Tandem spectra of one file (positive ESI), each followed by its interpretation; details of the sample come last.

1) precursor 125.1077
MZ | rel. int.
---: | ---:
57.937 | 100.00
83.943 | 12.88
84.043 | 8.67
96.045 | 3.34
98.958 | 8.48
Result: Not annotated. It comes off at 38.4 min.

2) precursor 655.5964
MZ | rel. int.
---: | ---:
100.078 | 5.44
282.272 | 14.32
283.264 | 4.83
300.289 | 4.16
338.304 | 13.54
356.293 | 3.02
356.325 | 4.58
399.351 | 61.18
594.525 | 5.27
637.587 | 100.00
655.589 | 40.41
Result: C39H79N2O5+; most likely C39H78N2O5 as [M+H]+. No structure assigned. Class: Fatty Acyls. It comes off at 37.6 min.
Chance of each structure for C39H78N2O5 [M+H]+: CCCCCCCCCCCCCCCC(=O)N(CCO)CC(O)CN(CCO)C(=O)CCCCCCCCCCCCCCC (0.47); CCCCCCCCCCCCCCCC(=O)N(CCO)C(C(C)O)N(CCO)C(=O)CCCCCCCCCCCCCCC (0.13); other (0.40)

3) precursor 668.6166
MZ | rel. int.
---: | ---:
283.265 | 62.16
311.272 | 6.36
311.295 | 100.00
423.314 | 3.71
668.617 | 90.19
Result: Ion formula C41H82NO5+; adduct and structure open. It comes off at 37.0 min.

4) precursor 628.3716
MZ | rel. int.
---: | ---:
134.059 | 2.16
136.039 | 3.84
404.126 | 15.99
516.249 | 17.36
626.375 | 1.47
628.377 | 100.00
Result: Best structure, with high confidence: Bemotrizinol, CCCCC(CC)COc1ccc(-c2nc(-c3ccc(OC)cc3)nc(-c3ccc(OCC(CC)CCCC)cc3O)n2)c(O)c1 (C38H49N3O5, [M+H]+). It comes off at 37.4 min.
Chance of each structure for C38H49N3O5 [M+H]+: Bemotrizinol, CCCCC(CC)COc1ccc(-c2nc(-c3ccc(OC)cc3)nc(-c3ccc(OCC(CC)CCCC)cc3O)n2)c(O)c1 (0.94); other (0.06)

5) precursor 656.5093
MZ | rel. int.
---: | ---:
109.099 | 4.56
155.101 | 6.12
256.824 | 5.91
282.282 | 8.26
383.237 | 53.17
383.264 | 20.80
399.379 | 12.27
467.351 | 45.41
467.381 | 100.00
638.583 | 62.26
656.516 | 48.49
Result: Unknown. It comes off at 38.0 min.

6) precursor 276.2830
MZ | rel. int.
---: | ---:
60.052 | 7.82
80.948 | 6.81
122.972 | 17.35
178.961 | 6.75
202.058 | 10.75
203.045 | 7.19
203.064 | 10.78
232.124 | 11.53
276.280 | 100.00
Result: Unassigned. It comes off at 38.2 min.

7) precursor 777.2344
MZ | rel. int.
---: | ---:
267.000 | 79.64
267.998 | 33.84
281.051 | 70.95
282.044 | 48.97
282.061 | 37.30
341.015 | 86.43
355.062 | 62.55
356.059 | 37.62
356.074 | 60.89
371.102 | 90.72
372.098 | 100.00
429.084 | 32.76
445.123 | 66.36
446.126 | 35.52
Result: Unassigned. It comes off at 38.7 min.

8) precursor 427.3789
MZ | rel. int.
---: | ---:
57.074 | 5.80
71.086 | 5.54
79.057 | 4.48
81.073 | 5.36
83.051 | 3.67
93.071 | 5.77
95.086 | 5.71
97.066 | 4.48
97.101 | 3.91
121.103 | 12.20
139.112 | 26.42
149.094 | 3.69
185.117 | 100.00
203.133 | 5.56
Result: C26H51O4+; most likely C26H50O4 as [M+H]+. No structure assigned. It comes off at 38.9 min.
Chance of each structure for C26H50O4 [M+H]+: bis (2ethylhexyl) sebacate, CCCCC(CC)COC(=O)CCCCCCCCC(=O)OCC(CC)CCCC (0.21); Dioctyl sebacate, CCCCCCCCOC(=O)CCCCCCCCC(=O)OCCCCCCCC (0.08); other (0.71)

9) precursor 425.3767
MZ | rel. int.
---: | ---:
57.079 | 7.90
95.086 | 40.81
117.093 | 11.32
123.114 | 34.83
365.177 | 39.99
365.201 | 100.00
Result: No annotation. It comes off at 37.4 min.

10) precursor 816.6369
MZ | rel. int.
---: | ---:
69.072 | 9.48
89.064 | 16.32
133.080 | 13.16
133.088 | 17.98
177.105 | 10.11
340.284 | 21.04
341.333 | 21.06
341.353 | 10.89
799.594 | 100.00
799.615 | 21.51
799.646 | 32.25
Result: No confident match or formula. It comes off at 37.3 min.

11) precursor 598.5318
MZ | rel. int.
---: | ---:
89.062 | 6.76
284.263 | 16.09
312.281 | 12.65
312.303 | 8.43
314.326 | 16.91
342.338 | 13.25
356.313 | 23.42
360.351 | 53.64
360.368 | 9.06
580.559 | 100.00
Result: Unassigned. It comes off at 37.4 min.

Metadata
Source given for the study: vinegar
Mass spectrometer: Agilent 5977B,  TripleTOF5600
Sample metadata: material: commercial vinegar
Study: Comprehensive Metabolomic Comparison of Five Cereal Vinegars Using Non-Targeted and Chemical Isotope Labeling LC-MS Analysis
Keywords: GC-MS, LC-MS
Accession: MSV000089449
